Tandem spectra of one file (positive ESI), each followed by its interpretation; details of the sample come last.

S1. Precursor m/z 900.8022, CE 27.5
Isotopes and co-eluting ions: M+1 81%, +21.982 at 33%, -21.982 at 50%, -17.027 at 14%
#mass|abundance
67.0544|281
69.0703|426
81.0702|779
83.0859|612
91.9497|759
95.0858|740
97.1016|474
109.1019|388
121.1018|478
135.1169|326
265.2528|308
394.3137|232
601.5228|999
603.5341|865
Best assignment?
The ion is C57H106NO6+. Class: Glycerolipids. Eluted at 22.3 min.
Peak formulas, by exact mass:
- 603.5341: C39H71O4+
- 601.5228: C39H69O4+
- 394.3137: C27H40NO+
- 265.2528: C18H33O+
- 135.1169: C10H15+
- 121.1018: C9H13+
- 109.1019: C8H13+
- 97.1016: C7H13+
- 95.0858: C7H11+
- 83.0859: C6H11+
- 81.0702: C6H9+
- 69.0703: C5H9+
- 67.0544: C5H7+

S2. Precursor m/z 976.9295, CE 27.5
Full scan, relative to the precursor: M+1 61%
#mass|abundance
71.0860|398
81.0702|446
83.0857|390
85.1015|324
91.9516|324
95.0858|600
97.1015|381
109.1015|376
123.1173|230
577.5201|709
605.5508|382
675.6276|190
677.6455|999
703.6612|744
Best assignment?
Level 3: TG 59:1 | C62H118O6 | [M+NH4]+. Eluted at 22.5 min.
Peak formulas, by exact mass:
- 703.6612: C46H87O4+
- 677.6455: C44H85O4+
- 675.6276: C44H83O4+
- 605.5508: C39H73O4+
- 577.5201: C37H69O4+
- 123.1173: C9H15+
- 109.1015: C8H13+
- 97.1015: C7H13+
- 95.0858: C7H11+
- 85.1015: C6H13+
- 83.0857: C6H11+
- 81.0702: C6H9+
- 71.0860: C5H11+

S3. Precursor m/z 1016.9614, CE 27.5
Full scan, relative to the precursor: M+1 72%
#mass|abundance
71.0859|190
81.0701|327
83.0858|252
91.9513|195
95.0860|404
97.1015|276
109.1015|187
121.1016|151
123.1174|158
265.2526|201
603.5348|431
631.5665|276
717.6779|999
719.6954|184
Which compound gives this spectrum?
Level 3: TG 62:2 | C65H122O6 | [M+NH4]+. Eluted at 22.5 min.
Peak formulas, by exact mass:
- 719.6954: C47H91O4+
- 717.6779: C47H89O4+
- 631.5665: C41H75O4+
- 603.5348: C39H71O4+
- 265.2526: C18H33O+
- 123.1174: C9H15+
- 121.1016: C9H13+
- 109.1015: C8H13+
- 97.1015: C7H13+
- 95.0860: C7H11+
- 83.0858: C6H11+
- 81.0701: C6H9+
- 71.0859: C5H11+

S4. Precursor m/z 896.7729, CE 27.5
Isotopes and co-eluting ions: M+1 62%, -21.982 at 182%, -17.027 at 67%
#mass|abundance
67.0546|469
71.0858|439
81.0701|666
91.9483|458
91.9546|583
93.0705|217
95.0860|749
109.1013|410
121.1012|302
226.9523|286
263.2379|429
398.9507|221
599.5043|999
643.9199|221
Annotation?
Likely formula C57H98O6 ([M+NH4]+, ion C57H102NO6+). Class: Glycerolipids. Eluted at 22.5 min.
Peak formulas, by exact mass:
- 599.5043: C39H67O4+
- 263.2379: C18H31O+
- 121.1012: C9H13+
- 109.1013: C8H13+
- 95.0860: C7H11+
- 93.0705: C7H9+
- 81.0701: C6H9+
- 71.0858: C5H11+
- 67.0546: C5H7+

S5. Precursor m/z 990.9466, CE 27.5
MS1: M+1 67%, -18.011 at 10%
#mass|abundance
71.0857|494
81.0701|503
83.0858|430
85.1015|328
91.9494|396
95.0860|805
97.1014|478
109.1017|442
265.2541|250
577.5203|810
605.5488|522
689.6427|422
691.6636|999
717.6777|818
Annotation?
[M+NH4]+ of TG 60:1, C63H120O6 (rule-based lipid annotation). Eluted at 22.6 min.
Peak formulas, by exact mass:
- 717.6777: C47H89O4+
- 691.6636: C45H87O4+
- 689.6427: C45H85O4+
- 605.5488: C39H73O4+
- 577.5203: C37H69O4+
- 265.2541: C18H33O+
- 109.1017: C8H13+
- 97.1014: C7H13+
- 95.0860: C7H11+
- 85.1015: C6H13+
- 83.0858: C6H11+
- 81.0701: C6H9+
- 71.0857: C5H11+

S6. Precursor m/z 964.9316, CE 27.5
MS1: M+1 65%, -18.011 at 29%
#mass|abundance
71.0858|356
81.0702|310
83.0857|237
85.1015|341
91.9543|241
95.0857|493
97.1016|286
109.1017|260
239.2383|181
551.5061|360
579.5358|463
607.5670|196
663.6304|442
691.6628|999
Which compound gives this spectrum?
[M+NH4]+ of TG 58:0, C61H118O6 (rule-based lipid annotation). Eluted at 22.6 min.
Peak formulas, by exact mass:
- 691.6628: C45H87O4+
- 663.6304: C43H83O4+
- 607.5670: C39H75O4+
- 579.5358: C37H71O4+
- 551.5061: C35H67O4+
- 239.2383: C16H31O+
- 109.1017: C8H13+
- 97.1016: C7H13+
- 95.0857: C7H11+
- 85.1015: C6H13+
- 83.0857: C6H11+
- 81.0702: C6H9+
- 71.0858: C5H11+

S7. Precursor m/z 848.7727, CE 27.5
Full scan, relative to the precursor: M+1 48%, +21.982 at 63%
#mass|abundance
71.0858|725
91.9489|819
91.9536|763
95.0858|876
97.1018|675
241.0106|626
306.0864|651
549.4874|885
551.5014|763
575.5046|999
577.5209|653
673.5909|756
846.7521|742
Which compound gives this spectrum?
The ion is C53H102NO6+. Class: Glycerolipids. Eluted at 22.8 min.
Peak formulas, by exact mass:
- 577.5209: C37H69O4+
- 575.5046: C37H67O4+
- 551.5014: C35H67O4+
- 549.4874: C35H65O4+
- 97.1018: C7H13+
- 95.0858: C7H11+
- 71.0858: C5H11+

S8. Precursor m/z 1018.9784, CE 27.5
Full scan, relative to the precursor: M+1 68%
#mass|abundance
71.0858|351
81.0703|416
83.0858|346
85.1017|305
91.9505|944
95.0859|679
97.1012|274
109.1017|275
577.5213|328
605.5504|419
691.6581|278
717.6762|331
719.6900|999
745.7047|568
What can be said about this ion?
triacylglycerol; TG 62:1; C65H124O6; [M+NH4]+. Eluted at 22.9 min.
Peak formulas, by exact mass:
- 745.7047: C49H93O4+
- 719.6900: C47H91O4+
- 717.6762: C47H89O4+
- 691.6581: C45H87O4+
- 605.5504: C39H73O4+
- 577.5213: C37H69O4+
- 109.1017: C8H13+
- 97.1012: C7H13+
- 95.0859: C7H11+
- 85.1017: C6H13+
- 83.0858: C6H11+
- 81.0703: C6H9+
- 71.0858: C5H11+

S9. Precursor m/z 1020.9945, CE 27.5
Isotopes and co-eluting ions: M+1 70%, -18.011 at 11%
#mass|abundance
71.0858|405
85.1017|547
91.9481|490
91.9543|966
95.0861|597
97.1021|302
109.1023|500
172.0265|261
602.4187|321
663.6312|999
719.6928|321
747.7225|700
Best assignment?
Lipid: TG 62:0 (C65H126O6, [M+NH4]+). Eluted at 23.3 min.
Peak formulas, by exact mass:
- 747.7225: C49H95O4+
- 719.6928: C47H91O4+
- 663.6312: C43H83O4+
- 109.1023: C8H13+
- 97.1021: C7H13+
- 95.0861: C7H11+
- 85.1017: C6H13+
- 71.0858: C5H11+

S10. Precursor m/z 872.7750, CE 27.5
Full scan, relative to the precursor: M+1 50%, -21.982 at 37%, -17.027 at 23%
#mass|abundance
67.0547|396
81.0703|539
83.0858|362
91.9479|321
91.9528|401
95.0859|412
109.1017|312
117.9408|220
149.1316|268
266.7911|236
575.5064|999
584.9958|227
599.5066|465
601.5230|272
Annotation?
Lipid: TG 52:4 (C55H98O6, [M+NH4]+). Eluted at 23.8 min.
Peak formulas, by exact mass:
- 601.5230: C39H69O4+
- 599.5066: C39H67O4+
- 575.5064: C37H67O4+
- 109.1017: C8H13+
- 95.0859: C7H11+
- 83.0858: C6H11+
- 81.0703: C6H9+
- 67.0547: C5H7+

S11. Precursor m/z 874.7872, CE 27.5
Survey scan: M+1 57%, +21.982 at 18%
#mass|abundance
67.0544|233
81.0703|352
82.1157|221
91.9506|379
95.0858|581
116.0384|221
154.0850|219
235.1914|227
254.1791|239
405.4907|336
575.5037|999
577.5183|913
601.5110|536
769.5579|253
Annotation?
The ion is C55H104NO6+. Class: Glycerolipids. Eluted at 26.1 min.
Peak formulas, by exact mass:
- 601.5110: C38H67NO4+•
- 577.5183: C37H69O4+
- 575.5037: C37H67O4+
- 235.1914: C12H27O4+
- 95.0858: C7H11+
- 81.0703: C6H9+
- 67.0544: C5H7+

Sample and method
Organism: Mus musculus
Mass spectrometer: Thermo Q Exactive Orbitrap
Study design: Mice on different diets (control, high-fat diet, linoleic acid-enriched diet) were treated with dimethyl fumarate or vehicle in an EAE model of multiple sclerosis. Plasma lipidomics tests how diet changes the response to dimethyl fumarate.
Treatment: vehicle
Medium: control diet
Material: blood plasma
Sample metadata: chromatography: Reversed phase; Thermo Acclaim C30 (150 x 2.1mm,3um); sample source: Plasma
Project: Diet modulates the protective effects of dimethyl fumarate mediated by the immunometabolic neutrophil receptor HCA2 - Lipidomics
